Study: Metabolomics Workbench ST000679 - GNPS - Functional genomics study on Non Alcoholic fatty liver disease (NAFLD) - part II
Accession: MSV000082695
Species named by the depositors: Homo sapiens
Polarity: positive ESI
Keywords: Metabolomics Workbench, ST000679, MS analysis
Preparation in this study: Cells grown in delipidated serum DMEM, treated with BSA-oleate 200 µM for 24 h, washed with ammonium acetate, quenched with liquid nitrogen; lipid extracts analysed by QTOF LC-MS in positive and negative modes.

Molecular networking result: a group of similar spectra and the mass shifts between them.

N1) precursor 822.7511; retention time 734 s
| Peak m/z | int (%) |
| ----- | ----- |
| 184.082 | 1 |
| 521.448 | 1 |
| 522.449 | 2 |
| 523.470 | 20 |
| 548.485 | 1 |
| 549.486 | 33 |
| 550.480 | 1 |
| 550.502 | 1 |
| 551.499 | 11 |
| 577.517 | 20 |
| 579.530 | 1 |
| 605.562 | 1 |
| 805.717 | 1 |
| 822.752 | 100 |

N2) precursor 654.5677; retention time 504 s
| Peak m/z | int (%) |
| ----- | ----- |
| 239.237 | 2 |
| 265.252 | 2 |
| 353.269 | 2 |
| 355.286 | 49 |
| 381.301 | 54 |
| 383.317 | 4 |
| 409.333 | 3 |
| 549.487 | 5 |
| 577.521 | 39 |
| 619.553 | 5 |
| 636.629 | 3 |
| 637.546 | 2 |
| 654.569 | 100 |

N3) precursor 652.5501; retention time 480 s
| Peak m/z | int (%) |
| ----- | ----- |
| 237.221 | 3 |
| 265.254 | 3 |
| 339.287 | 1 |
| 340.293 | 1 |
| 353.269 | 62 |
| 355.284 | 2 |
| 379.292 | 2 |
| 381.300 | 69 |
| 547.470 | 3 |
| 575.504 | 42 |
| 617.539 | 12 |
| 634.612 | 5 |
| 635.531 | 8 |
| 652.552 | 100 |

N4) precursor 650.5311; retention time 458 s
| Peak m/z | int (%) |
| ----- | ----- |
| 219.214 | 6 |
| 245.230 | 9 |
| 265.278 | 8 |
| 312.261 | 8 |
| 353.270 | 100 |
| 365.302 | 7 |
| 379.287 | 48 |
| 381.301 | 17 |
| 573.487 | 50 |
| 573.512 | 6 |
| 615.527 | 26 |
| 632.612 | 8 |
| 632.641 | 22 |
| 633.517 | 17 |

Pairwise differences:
N3 to N2: +2.018, +H2
N4 to N3: +2.019, +H2
N2 to N1: +168.183, +C12H24

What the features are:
N3: Likely formula C39H70O6 ([M+NH4]+, ion C39H74NO6+). Class: Glycerolipids.
N2: Likely formula C39H72O6 ([M+NH4]+, ion C39H76NO6+). Class: Glycerolipids.
N4: Peaks explained: 573.487 C37H65O4+, 381.301 C23H41O4+, 379.287 C23H39O4+, 353.270 C21H37O4+. Ion formula C39H72NO6+; adduct and structure open. Class: Glycerolipids.
N1: triacylglycerol; TG 48:1; C51H96O6; [M+NH4]+. Only the total of carbons and double bonds is known.
